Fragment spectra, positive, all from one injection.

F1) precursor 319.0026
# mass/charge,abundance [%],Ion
70.066,43,C4H8N+
84.045,7,C4H6NO+
85.029,17,C4H5O2+
86.097,10,C5H12N+
99.044,36,C5H7O2+
102.055,69,C4H8NO2+
109.029,57,C6H5O2+
120.081,41,C8H10N+
121.084,9,
130.050,10,C5H8NO3+
141.055,100,C7H9O3+
144.066,29,C6H10NO3+
145.049,11,C6H9O4+
148.060,19,C5H10NO4+
153.102,23,
169.988,14,C4H5NNaO3S+
172.004,12,C4H7NNaO3S+
172.061,16,C7H10NO4+
201.106,11,
271.977,9,
291.008,56,C7H12N2NaO5S2+
319.003,61,C8H12N2NaO6S2+ precursor
Annotation: Likely formula C8H12N2O6S2 ([M+Na]+, ion C8H12N2NaO6S2+). Class: Carboxylic acids and derivatives. Another ion of the same compound would help confirm this. RT 30 s.

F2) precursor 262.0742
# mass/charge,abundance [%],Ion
98.061,3,
102.038,3,
128.053,3,
130.032,3,
164.920,3,
170.081,100,C8H12NO3+
171.084,8,
174.021,2,
174.058,17,C7H12NO2S+
175.029,4,
175.062,2,
184.042,3,
202.053,24,C8H12NO3S+
203.057,2,
216.069,37,C9H14NO3S+
217.072,4,
218.048,5,C8H12NO4S+
234.079,2,
262.074,18,C10H16NO5S+ precursor
Annotation: The ion is C10H16NO5S+. Class: Carboxylic acids and derivatives. RT 183 s.
Ranked candidates for C10H17NO6S [M+H-H2O]+: O=C(O)CCCC(NC(CCS)C(=O)O)C(=O)O 6%; CSCCC(NC(CCC(=O)O)C(=O)O)C(=O)O 4%; none of these 90%

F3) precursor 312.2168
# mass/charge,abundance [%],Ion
67.055,8,C5H7+
71.086,5,C5H11+
74.097,100,C4H12N+
75.100,10,
81.071,14,C6H9+
83.086,7,C6H11+
93.070,5,C7H9+
106.013,4,C2H4NO4+
107.086,9,C8H11+
109.101,9,C8H13+
119.086,8,C9H11+
123.081,5,C8H11O+
125.096,6,C8H13O+
127.088,4,
133.101,9,C10H13+
135.080,6,C9H11O+
147.117,7,C11H15+
177.878,4,
180.829,5,
277.215,11,
Annotation: The ion is C17H30NO4+. RT 235 s.

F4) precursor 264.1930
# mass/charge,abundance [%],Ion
57.071,11,C4H9+
71.013,21,C3H3O2+
89.024,100,
90.027,4,
128.954,5,
145.086,23,
146.089,2,
247.154,3,
264.193,11,C14H27NNaO2+ precursor
Annotation: The ion is C14H27NNaO2+. Another ion of the same compound would help confirm this. RT 267 s.

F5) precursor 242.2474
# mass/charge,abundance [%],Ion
55.055,2,C4H7+
57.071,6,C4H9+
69.071,1,C5H9+
71.086,1,C5H11+
74.061,3,C3H8NO+
81.070,1,C6H9+
85.102,1,C6H13+
88.076,12,C4H10NO+
90.977,3,
95.935,1,
102.089,1,
102.092,7,C5H12NO+
106.951,2,
107.967,10,
116.107,3,C6H14NO+
130.123,1,C7H16NO+
159.969,1,
184.889,1,
186.185,1,C11H24NO+
200.011,1,
234.239,1,
242.248,100,C15H32NO+ precursor
Annotation: Likely formula C15H31NO ([M+H]+, ion C15H32NO+). RT 364 s.
Ranked candidates for C15H31NO [M+H]+: Pentadecanamide, CCCCCCCCCCCCCCC(N)=O 34%; none of these 66%

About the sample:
Organism or sample type: Homo sapiens
Acquired on: Q Exactive
Study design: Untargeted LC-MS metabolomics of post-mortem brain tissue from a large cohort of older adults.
Run details: material: brain tissue
Study: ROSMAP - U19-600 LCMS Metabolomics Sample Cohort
